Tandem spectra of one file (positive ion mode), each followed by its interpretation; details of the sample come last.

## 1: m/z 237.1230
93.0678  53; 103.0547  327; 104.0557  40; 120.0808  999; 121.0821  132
C12H17N2O3+; most likely C12H16N2O3 as [M+H]+. No structure assigned. Confidence 0.95. Eluted at 2.2 min.
Assigned peaks: 120.0808 C8H10N+ (C4H7NO3 lost) | 103.0547 C8H7+ (C4H10N2O3 lost)

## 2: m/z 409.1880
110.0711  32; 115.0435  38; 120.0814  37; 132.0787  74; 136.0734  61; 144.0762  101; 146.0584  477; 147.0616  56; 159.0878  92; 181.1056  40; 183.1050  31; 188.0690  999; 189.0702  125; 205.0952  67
Ion formula C22H25N4O4+; adduct and structure open. Confidence 0.99. Eluted at 2.3 min.
Assigned peaks: 205.0952 C11H13N2O2+ | 159.0878 C5H11N4O2+ | 144.0762 C5H10N3O2+
Chance of each structure for C11H12N2O2 [2M+H]+: Tryptophan, NC(Cc1c[nH]c2ccccc12)C(=O)O: 30% | something else: 70%

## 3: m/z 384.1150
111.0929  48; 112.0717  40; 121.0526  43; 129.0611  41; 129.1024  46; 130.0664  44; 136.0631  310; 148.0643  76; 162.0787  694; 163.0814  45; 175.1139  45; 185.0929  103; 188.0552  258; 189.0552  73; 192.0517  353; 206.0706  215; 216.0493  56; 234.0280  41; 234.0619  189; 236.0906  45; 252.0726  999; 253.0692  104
C14H17N5O8, [M+H]+: S-N6-succinyladenosine or an isomer (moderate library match). O=C(O)CC(Nc1ncnc2c1ncn2C1OC(CO)C(O)C1O)C(=O)O. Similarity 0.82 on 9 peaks. Eluted at 2.4 min.
Assigned peaks: 252.0726 C9H10N5O4+ (C5H8O4 lost) | 206.0706 C13H8N3+ (CH10N2O8 lost) | 192.0517 C7H6N5O2+ (C7H12O6 lost)

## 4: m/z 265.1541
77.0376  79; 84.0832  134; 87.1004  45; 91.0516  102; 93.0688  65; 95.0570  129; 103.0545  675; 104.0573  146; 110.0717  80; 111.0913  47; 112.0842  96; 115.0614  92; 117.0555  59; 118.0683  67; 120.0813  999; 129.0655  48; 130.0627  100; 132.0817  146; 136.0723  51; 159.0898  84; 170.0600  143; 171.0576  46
C14H21N2O3+; most likely C14H20N2O3 as [M+H]+. No structure assigned. Confidence 0.91. Eluted at 2.7 min.
Assigned peaks: 170.0600 C11H8NO+ (C3H13NO2 lost) | 159.0898 C10H11N2+ (C4H10O3 lost) | 132.0817 C9H10N+ (C5H11NO3 lost) | 129.0655 C5H9N2O2+ (C9H12O lost) | 120.0813 C8H10N+ (C6H11NO3 lost) | 117.0555 C5H9O3+ (C9H12N2 lost) | 111.0913 C6H11N2+ (C8H10O3 lost) | 103.0545 C8H7+ (C6H14N2O3 lost) | 93.0688 C7H9+ (C7H12N2O3 lost) | 77.0376 C6H5+ (C8H16N2O3 lost)
Chance of each structure for C14H20N2O3 [M+H]+: CC(C)NCC(=O)NC(Cc1ccccc1)C(=O)O: 8% | Valylphenylalanine, CC(C)C(N)C(=O)NC(Cc1ccccc1)C(=O)O: 5% | Phenylalanylvaline, CC(C)C(NC(=O)C(N)Cc1ccccc1)C(=O)O: 5% | something else: 82%

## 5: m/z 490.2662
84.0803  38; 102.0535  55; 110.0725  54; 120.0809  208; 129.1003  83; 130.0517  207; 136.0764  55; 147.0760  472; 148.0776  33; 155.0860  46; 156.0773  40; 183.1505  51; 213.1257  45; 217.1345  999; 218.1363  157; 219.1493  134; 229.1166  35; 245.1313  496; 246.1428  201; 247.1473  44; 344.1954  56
C24H36N5O6+; most likely C24H35N5O6 as [M+H]+. No structure assigned. Class: Polypeptides. Confidence 0.98. Eluted at 3.0 min.
Assigned peaks: 344.1954 C19H26N3O3+ (C5H10N2O3 lost) | 246.1428 C10H20N3O4+ | 245.1313 C19H17+ | 219.1493 C13H19N2O+ | 217.1345 C13H17N2O+ | 213.1257 C15H17O+ | 155.0860 C12H11+ | 147.0760 C5H11N2O3+ | 136.0764 C8H10NO+ | 120.0809 C8H10N+
Chance of each structure for C24H35N5O6 [M+H]+: CC(C)C(NC(=O)C(Cc1ccccc1)NC(=O)C1CCCN1)C(=O)NC(CCC(N)=O)C(=O)O (in silico): 21% | something else: 79%

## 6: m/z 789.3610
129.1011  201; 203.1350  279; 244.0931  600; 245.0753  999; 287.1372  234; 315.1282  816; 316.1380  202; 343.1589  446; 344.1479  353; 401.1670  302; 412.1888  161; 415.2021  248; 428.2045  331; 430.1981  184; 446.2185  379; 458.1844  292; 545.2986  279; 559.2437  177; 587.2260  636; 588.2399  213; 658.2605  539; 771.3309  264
Not annotated. Eluted at 3.2 min.

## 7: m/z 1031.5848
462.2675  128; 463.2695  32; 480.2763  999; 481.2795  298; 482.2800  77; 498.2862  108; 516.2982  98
Ion formula C52H91N2O14S2+; adduct and structure open. Confidence 1.00. Eluted at 4.2 min.
Chance of each structure for C26H45NO7S [2M+H]+: taurohyocholic acid, CC(CCC(=O)NCCS(=O)(=O)O)C1CCC2C3C(O)C(O)C4CC(O)CCC4(C)C3CCC12C: 30% | something else: 70%

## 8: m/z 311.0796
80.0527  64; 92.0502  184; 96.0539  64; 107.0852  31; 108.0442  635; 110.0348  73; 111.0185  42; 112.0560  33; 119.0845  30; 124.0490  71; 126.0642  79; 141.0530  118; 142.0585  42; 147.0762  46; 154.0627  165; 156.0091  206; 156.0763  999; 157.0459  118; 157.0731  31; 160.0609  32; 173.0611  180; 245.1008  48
C12H14N4O4S, [M+H]+: Sulfadimethoxine or an isomer (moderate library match). O(C)c1nc(NS(=O)(=O)c2ccc(N)cc2)cc(OC)n1 Ambiguous: Sulfadoxine (COc1ncnc(NS(=O)(=O)c2ccc(N)cc2)c1OC) fits too. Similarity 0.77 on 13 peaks. Eluted at 4.3 min.
Assigned peaks: 245.1008 C12H13N4O2+ (H2O2S lost) | 156.0763 C6H10N3O2+ (C6H5NO2S lost) | 124.0490 C5H6N3O+ (C7H9NO3S lost) | 108.0442 C6H6NO+ | 92.0502 C6H6N+

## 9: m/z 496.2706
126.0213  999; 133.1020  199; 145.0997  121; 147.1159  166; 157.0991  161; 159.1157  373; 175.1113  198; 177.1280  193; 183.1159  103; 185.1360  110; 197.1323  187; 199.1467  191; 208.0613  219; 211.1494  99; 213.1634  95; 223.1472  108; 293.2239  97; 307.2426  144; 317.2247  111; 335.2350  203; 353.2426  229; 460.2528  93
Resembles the [M+H-H2O]+ spectrum of taurohyocholic acid (CC(CCC(=O)NCCS(=O)(=O)O)C1CCC2C3C(O)C(O)C4CC(O)CCC4(C)C3CCC12C, m/z 498.2884); the precursor differs by -H2. 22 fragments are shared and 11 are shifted. That gives C26H42NO6S+. The link is tentative. Eluted at 4.4 min.
Assigned peaks: 460.2528 C26H38NO4S+ (2 H2O lost) | 335.2350 C24H31O+ (C2H11NO5S lost) | 317.2247 C24H29+ (C2H13NO6S lost) | 293.2239 C22H29+ | 223.1472 C17H19+ | 213.1634 C16H21+ | 199.1467 C15H19+ | 197.1323 C15H17+ | 185.1360 C11H21S+ | 183.1159 C14H15+ | 177.1280 C12H17O+ | 175.1113 C12H15O+ | 159.1157 C12H15+ | 147.1159 C11H15+ | 145.0997 C11H13+ | 133.1020 C10H13+ | 126.0213 C2H8NO3S+

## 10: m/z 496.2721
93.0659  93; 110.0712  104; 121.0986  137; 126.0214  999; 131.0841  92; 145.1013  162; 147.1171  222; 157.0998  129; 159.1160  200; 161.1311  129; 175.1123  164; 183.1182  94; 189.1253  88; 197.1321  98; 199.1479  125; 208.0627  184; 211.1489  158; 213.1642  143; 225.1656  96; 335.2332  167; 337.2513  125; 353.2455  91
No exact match. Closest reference: (((3a,4b,7a)-3,4,7-trihydroxy-24-oxocholan-24-yl)amino)ethanesulfonic acid, CC(CCC(=O)NCCS(=O)(=O)O)C1CCC2C3C(O)CC4C(O)C(O)CCC4(C)C3CCC12C ([M+H-2H2O]+ 480.2778), shifted by +15.9949 (+O). (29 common, 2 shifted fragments) That gives C26H42NO6S+. The formula is firmer than the structure. Eluted at 4.5 min.
Assigned peaks: 353.2455 C24H33O2+ (C2H9NO4S lost) | 337.2513 C24H33O+ (C2H9NO5S lost) | 335.2332 C24H31O+ (C2H11NO5S lost) | 225.1656 C14H25S+ | 213.1642 C16H21+ | 211.1489 C16H19+ | 208.0627 C7H14NO4S+ | 199.1479 C15H19+ | 197.1321 C15H17+ | 189.1253 C13H17O+ | 183.1182 C11H19S+ | 175.1123 C12H15O+ | 161.1311 C12H17+ | 159.1160 C12H15+ | 157.0998 C12H13+ | 147.1171 C11H15+ | 145.1013 C11H13+ | 131.0841 C10H11+ | 126.0214 C2H8NO3S+

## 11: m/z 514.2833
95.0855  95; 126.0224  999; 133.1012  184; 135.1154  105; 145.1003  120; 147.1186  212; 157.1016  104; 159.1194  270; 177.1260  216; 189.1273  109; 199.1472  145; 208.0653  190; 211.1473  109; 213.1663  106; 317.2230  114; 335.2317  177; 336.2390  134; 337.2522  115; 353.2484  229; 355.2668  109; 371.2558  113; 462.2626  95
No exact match. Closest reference: taurohyocholic acid, CC(CCC(=O)NCCS(=O)(=O)O)C1CCC2C3C(O)C(O)C4CC(O)CCC4(C)C3CCC12C ([M+H-H2O]+ 498.2884), shifted by +15.9949 (+O). 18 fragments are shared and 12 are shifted. That gives C26H44NO7S+. The link is tentative. Eluted at 4.5 min.
Assigned peaks: 371.2558 C24H35O3+ (C2H9NO4S lost) | 355.2668 C21H39O2S+ (C5H5NO5 lost) | 336.2390 C16H34NO6+ (C10H10OS lost) | 213.1663 C13H25S+ | 211.1473 C16H19+ | 199.1472 C15H19+ | 189.1273 C13H17O+ | 177.1260 C12H17O+ | 159.1194 C9H19S+ | 157.1016 C12H13+ | 147.1186 C8H19S+ | 145.1003 C11H13+ | 135.1154 C10H15+ | 133.1012 C10H13+ | 126.0224 C2H8NO3S+

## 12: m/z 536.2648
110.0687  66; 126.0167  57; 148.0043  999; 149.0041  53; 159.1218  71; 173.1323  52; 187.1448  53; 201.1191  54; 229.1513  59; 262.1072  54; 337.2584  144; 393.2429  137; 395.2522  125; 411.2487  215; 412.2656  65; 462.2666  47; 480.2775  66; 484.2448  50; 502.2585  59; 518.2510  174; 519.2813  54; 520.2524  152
C26H43NNaO7S+; most likely C26H43NO7S as [M+Na]+. No structure assigned. Confidence 0.96. Eluted at 4.5 min.
Assigned peaks: 518.2510 C26H41NNaO6S+ (H2O lost) | 411.2487 C24H36NaO4+ (C2H7NO3S lost) | 395.2522 C24H36NaO3+ (C2H7NO4S lost) | 337.2584 C17H37O6+ (C9H6NNaOS lost) | 173.1323 C13H17+ | 148.0043 C2H7NNaO3S+ | 126.0167 C3H5NNaO3+
Chance of each structure for C26H43NO7S [M+Na]+: CC(CCC(=O)NCCS(=O)(=O)O)C1CCC2C3C(OO)C=C4CC(O)CCC4(C)C3CCC12C (in silico): 7% | 7-oxo-taurodeoxycholate, CC(CCC(=O)NCCS(=O)(=O)O)C1CCC2C3C(=O)CC4CC(O)CCC4(C)C3CC(O)C12C: 6% | CC(CCC(=O)NCCS(=O)(=O)O)C1CCC2C3C(O)C(=O)C4CC(O)CCC4(C)C3CCC12C (in silico): 6% | something else: 81%

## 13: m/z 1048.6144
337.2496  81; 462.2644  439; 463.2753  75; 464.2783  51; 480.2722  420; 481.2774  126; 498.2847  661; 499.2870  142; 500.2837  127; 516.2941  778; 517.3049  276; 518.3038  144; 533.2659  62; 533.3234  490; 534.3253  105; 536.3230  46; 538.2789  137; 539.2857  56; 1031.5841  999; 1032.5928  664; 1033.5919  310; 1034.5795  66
Ion formula C52H94N3O14S2+; adduct and structure open. This ion alone may not settle the call. Confidence 0.94. Eluted at 4.6 min.
Assigned peaks: 1031.5841 C52H91N2O14S2+ (NH3 lost)

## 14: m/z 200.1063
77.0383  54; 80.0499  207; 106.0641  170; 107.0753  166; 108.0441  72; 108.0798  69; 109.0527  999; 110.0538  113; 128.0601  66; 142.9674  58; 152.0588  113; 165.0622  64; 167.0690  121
C13H14NO+; most likely C13H13NO as [M+H]+. No structure assigned. Confidence 0.95. Eluted at 5.5 min.
Assigned peaks: 108.0441 C6H6NO+ (C7H8 lost) | 106.0641 C7H8N+ (C6H6O lost) | 80.0499 C5H6N+ (C8H8O lost) | 77.0383 C6H5+ (C7H9NO lost)

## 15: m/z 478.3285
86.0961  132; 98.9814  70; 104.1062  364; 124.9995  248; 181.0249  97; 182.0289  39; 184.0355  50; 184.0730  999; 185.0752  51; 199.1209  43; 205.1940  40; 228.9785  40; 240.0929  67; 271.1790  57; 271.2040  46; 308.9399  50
Ion formula C24H49NO6P+; adduct and structure open. Class: Glycerophospholipids. Confidence 1.00. Eluted at 6.1 min.
Assigned peaks: 205.1940 C15H25+ | 184.0730 C5H15NO4P+ | 184.0355 C4H11NO5P+ | 181.0249 C5H10O5P+ | 124.9995 C2H6O4P+ | 104.1062 C5H14NO+ | 86.0961 C5H12N+

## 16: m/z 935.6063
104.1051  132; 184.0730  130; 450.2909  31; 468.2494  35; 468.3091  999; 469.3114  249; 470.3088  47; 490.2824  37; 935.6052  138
Ion formula C44H93N2O14P2+; adduct and structure open. Confidence 0.98. Eluted at 6.1 min.
Assigned peaks: 935.6052 C44H93N2O14P2+ (precursor) | 184.0730 C5H15NO4P+

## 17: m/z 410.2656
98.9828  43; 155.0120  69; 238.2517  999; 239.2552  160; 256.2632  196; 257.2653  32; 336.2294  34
Lipid LPE O-14:1 (C19H40NO6P, [M+H]+); chains and positions are not fixed. Confidence 0.92. Eluted at 6.1 min.
Assigned peaks: 256.2632 C16H34NO+ (C3H7O5P lost) | 238.2517 C16H32N+ (C3H9O6P lost) | 98.9828 H4O4P+

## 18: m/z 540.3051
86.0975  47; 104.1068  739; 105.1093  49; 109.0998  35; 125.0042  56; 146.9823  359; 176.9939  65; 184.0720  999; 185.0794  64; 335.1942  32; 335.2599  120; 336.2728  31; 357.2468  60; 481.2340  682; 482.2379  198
Ion formula C26H48NNaO7P+; adduct and structure open. Class: Glycerophospholipids. Confidence 0.98. Eluted at 6.1 min.
Assigned peaks: 481.2340 C23H39NaO7P+ (C3H9N lost) | 104.1068 C5H14NO+ | 86.0975 C5H12N+

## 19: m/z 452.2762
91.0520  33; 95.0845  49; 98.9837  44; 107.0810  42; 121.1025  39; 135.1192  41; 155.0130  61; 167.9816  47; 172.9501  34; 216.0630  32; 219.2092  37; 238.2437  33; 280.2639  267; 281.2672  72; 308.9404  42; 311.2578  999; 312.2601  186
LPE 16:1, C21H42NO7P, [M+H]+; lysophosphatidylethanolamine by its class-specific fragments. Double-bond position and branching are not determined. Eluted at 6.2 min.
Assigned peaks: 311.2578 C19H35O3+ (C2H8NO4P lost) | 280.2639 C18H34NO+ (C3H9O6P lost) | 98.9837 H4O4P+ | 95.0845 C7H11+

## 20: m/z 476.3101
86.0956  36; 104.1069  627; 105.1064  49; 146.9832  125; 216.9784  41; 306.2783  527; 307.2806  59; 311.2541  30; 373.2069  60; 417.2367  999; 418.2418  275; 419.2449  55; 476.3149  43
Ion formula C22H48NNaO6P+; adduct and structure open. Class: Glycerophospholipids. Confidence 0.99. Eluted at 6.2 min.
Assigned peaks: 476.3149 C22H48NNaO6P+ (precursor) | 417.2367 C19H39NaO6P+ (C3H9N lost) | 146.9832 C4H4O4P+ | 104.1069 C5H14NO+

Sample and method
Source: Mus musculus
MS platform: maXis
Study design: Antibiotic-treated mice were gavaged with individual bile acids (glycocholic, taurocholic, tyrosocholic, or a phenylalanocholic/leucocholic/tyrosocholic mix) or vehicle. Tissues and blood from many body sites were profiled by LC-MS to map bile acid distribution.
This injection: treatment: gavage of Taurocholic acid; health: healthy; method: C18 reverse phase, ESI positive, maXis Impact HD; background: antibiotic treated (ampicillin, vancomycin, neomycin, metronidazole); material: stomach; extract: methanol-water (7:3)
Title: Antibiotic Mice All Tissue
Keywords: Antibiotics, Bile Acids, Mice tissue
